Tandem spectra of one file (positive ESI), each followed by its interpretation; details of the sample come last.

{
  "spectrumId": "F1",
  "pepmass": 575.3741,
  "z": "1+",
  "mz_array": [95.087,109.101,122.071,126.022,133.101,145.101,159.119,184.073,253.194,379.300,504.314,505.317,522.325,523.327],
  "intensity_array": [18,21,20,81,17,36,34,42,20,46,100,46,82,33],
  "ann": ["C7H11+","C8H13+","C8H10O+•","C2H8NO3S+","C10H13+","C11H13+","","C9H12O4+•","C19H25+","","C29H46NO4S+ loss of H9NO3","","C29H48NO5S+ loss of 2 H2O + NH3",""]
}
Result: Ion C29H55N2O7S+; neutral C29H51NO7S, RDBE 5; structure open. Eluted at 4.2 min.

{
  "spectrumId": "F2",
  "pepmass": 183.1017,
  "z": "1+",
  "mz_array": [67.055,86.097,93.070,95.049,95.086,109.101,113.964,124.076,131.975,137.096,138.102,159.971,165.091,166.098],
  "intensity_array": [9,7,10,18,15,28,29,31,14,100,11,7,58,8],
  "ann": ["C5H7+","","C7H9+ loss of C3H6O3","C6H7O+ loss of C4H8O2","C7H11+ loss of C3H4O3","C8H13+ loss of C2H2O3","","","","C9H13O+ loss of CH2O2","","","C10H13O2+ loss of H2O",""]
}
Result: Likely formula C10H14O3 ([M+H]+, ion C10H15O3+). Eluted at 2.2 min.

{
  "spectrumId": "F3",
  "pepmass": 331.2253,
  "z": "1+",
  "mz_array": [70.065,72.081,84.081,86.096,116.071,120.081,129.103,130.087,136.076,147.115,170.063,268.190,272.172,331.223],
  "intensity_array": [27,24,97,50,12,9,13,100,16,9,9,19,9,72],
  "ann": ["C4H8N+","C4H10N+","C5H10N+","C5H12N+","C5H10NO2+","C8H10N+","C6H13N2O+","C6H12NO2+","C8H10NO+","","","C15H26NO3+ loss of CH5NO2","","precursor"]
}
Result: Likely formula C16H30N2O5 ([M+H]+, ion C16H31N2O5+). Class: Carboxylic acids and derivatives. Eluted at 1.5 min.

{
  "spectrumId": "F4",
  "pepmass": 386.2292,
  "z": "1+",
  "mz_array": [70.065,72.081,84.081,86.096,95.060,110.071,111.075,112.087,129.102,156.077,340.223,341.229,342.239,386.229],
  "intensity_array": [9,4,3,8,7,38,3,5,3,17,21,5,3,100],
  "ann": ["C4H8N+","C4H10N+","C5H10N+","C5H12N+","C5H7N2+","C5H8N3+","","C5H10N3+","C6H13N2O+","C6H10N3O2+","C17H30N3O4+ loss of CH2O2","","C17H32N3O4+ loss of CO2","precursor"]
}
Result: Ion formula probably C18H32N3O6+. Class: Carboxylic acids and derivatives. Eluted at 1.7 min.

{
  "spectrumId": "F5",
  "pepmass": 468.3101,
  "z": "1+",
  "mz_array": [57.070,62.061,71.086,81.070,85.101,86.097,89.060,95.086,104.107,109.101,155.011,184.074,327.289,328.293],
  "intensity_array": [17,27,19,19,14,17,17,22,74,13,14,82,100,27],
  "ann": ["C4H9+","C2H8NO+","C5H11+","C6H9+","C6H13+","C5H12N+","C4H9O2+","C7H11+","C5H14NO+","C8H13+","C3H8O5P+","C5H15NO4P+","C20H39O3+",""]
}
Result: Ion formula C22H47NO7P+; adduct and structure open. Class: Glycerophospholipids. Eluted at 5.3 min.

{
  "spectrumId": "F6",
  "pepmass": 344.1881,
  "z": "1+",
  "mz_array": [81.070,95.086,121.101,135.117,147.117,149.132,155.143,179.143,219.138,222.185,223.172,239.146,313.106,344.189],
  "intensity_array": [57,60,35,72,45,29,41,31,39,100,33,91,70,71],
  "ann": ["C6H9+","C7H11+","C9H13+","C10H15+","C11H15+","C11H17+","C10H19O+","C12H19O+","C14H19O2+","C14H24NO+","","C14H23OS+","","precursor"]
}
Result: Ion formula C17H30NO4S+; adduct and structure open. Eluted at 4.2 min.

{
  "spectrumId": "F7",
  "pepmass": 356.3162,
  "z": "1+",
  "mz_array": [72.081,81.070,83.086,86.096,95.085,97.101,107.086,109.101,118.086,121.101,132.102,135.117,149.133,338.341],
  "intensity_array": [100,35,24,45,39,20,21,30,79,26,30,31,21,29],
  "ann": ["C4H10N+","C6H9+","C6H11+","C5H12N+","C7H11+","C7H13+","C8H11+","C8H13+","C5H12NO2+","C9H13+","C6H14NO2+","C10H15+","C11H17+",""]
}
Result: Level 3: related to the [M+H]+ ion of Leu-C16:0, CCCCCCCCCCCCCCCC(=O)NC(CC(C)C)C(=O)O, with -CH2 (-14.0157 Da). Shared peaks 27, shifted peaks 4. So [M+H]+ of C21H41NO3. Treat the relationship as a lead only. Eluted at 5.7 min.

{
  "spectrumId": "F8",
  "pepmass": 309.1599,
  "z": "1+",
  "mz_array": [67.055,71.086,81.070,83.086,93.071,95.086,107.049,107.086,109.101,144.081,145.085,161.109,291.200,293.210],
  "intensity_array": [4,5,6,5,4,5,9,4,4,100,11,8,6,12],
  "ann": ["C5H7+","C5H11+","C6H9+","C6H11+","C7H9+","C7H11+","C7H7O+","C8H11+","C8H13+","C10H10N+","","","",""]
}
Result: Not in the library, but it fragments like FA 9:4 amide of tryptamine offset by +15.9949 = +O. 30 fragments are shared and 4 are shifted. Likely C19H20N2O2, observed as [M+H]+. The scaffold is a hypothesis. Eluted at 3.7 min.

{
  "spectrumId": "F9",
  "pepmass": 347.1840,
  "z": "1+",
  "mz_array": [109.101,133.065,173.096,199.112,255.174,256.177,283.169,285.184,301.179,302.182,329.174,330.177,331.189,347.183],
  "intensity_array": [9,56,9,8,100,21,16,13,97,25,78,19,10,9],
  "ann": ["C8H13+","C9H9O+","C12H13O+","C14H15O+","C18H23O+ loss of C2H4O4","","C19H23O2+ loss of CH2O2 + H2O","","C19H25O3+ loss of CH2O2","","C20H25O4+ loss of H2O","","","precursor"]
}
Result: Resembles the [M+H]+ spectrum of Gibberellin A12 (C=C1CC23CC1CCC2C1(C)CCCC(C)(C(=O)O)C1C3C(=O)O, m/z 333.2060); the precursor differs by +O -H2. 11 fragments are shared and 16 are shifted. That gives C20H26O5 ([M+H]+). The link is tentative. Eluted at 4.1 min.

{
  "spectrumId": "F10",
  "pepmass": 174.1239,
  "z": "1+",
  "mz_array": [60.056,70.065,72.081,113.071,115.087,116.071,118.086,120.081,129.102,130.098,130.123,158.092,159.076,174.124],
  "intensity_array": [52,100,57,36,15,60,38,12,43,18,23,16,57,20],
  "ann": ["","C4H8N+","C4H10N+","C5H9N2O+ loss of C2H7NO","C5H11N2O+ loss of C2H5NO","C5H10NO2+ loss of C2H6N2","C5H12NO2+ loss of C2H4N2","","C6H13N2O+ loss of CH3NO","C5H12N3O+ loss of C2H4O","","C6H12N3O2+ loss of CH4","","precursor"]
}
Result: Likely formula C7H15N3O2 ([M+H]+, ion C7H16N3O2+). Class: Carboxylic acids and derivatives. Eluted at 0.5 min.
Chance of each structure for C7H15N3O2 [M+H]+: NIO, CC(=N)NCCCC(N)C(=O)O, p=0.10; something else, p=0.90

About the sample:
Source: Mus musculus
Acquired on: Q-Exactive
Preparation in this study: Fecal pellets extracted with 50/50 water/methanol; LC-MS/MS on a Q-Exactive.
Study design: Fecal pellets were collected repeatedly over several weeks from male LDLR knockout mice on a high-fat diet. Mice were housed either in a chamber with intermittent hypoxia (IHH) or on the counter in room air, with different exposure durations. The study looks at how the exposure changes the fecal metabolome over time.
Time: collection 4
Setting: On counter
Material: feces
Medium: high-fat diet
Treatment: room air control
Cage: 4
Genotype: LDLR knockout
Dose: 8 weeks
Latitude and longitude as deposited: 32.84 N, 117.26 W
Extract: 50/50 water/methanol
Data set: Mouse Fecal Metabolites
Accession: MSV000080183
